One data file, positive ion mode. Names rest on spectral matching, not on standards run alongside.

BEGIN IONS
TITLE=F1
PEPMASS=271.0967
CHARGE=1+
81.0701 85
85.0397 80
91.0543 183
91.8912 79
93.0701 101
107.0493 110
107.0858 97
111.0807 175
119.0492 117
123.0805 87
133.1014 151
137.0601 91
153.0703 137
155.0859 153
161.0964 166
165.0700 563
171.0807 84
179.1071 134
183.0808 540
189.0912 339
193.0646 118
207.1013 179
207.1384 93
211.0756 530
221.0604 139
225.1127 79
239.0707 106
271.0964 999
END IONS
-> C16H15O4+; most likely C16H14O4 as [M+H]+. No structure assigned. Estimated probability 0.82. Elutes at 200 s.

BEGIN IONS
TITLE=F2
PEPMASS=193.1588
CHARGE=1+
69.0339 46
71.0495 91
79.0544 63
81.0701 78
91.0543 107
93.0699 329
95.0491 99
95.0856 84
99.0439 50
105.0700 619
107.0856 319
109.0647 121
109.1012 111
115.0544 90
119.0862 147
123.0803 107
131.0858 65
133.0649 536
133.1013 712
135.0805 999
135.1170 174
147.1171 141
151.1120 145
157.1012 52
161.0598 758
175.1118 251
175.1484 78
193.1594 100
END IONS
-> Ion formula C13H21O+; adduct and structure open. May be an in-source fragment. Estimated probability 1.00. Elutes at 205 s.

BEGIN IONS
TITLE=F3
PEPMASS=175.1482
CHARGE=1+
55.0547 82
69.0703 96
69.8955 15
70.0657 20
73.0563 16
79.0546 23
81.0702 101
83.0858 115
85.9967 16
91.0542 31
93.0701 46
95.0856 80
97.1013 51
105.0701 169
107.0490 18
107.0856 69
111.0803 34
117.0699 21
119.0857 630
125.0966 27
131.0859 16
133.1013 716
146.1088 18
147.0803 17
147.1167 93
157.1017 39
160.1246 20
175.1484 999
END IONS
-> Ion formula C13H19+; adduct and structure open. Estimated probability 1.00. Elutes at 203 s.

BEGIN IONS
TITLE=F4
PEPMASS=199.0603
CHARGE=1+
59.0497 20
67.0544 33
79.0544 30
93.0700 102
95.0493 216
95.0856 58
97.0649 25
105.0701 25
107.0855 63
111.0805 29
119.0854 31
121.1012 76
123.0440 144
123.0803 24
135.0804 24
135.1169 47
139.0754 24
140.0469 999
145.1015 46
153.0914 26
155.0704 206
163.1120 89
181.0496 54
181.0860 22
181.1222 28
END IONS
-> Assigned ions: 155.0704 C8H11O3+, 123.0440 C7H7O2+, 95.0493 C6H7O+. Formula C9H10O5, ion [M+H]+. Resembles Syringic acid (COc1cc(C(=O)O)cc(OC)c1O) but not peak for peak; possibly an isomer. Compound class: Benzene and substituted derivatives. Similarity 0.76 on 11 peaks. Elutes at 197 s.

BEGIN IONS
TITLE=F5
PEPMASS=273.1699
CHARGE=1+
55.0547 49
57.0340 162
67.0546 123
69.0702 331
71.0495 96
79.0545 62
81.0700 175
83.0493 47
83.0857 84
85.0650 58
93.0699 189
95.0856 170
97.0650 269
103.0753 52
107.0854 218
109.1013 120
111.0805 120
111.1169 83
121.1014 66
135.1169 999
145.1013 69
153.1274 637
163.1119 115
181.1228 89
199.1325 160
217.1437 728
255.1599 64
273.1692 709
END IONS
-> C14H25O5+; most likely C14H24O5 as [M+H]+. No structure assigned. Estimated probability 0.87. Elutes at 208 s.

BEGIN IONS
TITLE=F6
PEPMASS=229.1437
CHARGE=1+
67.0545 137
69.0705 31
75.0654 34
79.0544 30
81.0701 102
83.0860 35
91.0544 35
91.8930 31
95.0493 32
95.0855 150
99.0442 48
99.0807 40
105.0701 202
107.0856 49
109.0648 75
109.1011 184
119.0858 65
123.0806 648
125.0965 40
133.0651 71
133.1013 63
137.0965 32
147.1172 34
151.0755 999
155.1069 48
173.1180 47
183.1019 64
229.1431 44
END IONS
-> Fragments: 151.0755 C9H11O2+, 109.1011 C8H13+, 105.0701 C8H9+, 95.0855 C7H11+, 81.0701 C6H9+, 67.0545 C5H7+. C12H21O4+; most likely C12H20O4 as [M+H]+. No structure assigned. Estimated probability 0.96. Elutes at 208 s.

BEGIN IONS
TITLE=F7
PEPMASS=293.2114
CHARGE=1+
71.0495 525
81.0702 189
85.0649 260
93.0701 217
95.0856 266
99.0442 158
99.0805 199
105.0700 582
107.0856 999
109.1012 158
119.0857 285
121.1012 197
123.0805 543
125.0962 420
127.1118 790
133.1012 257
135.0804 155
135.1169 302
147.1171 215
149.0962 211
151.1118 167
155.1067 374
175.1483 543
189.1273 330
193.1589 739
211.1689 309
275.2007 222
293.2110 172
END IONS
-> Peaks explained: 127.1118 C8H15O+, 107.0856 C8H11+. Ion formula C18H29O3+; adduct and structure open. May be an in-source fragment. Estimated probability 1.00. Elutes at 205 s.

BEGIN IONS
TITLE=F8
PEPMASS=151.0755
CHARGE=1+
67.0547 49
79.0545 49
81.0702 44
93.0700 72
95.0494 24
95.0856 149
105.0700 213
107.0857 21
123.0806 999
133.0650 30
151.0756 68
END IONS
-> Ion formula C9H11O2+; adduct and structure open. Estimated probability 1.00. Elutes at 200 s.

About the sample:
Source: Homo sapiens
Acquired on: Q Exactive
Material: skin swab
Data set: Pharm vs Control Skin study
Tags: Skin, Metabolomics, Drugs
MassIVE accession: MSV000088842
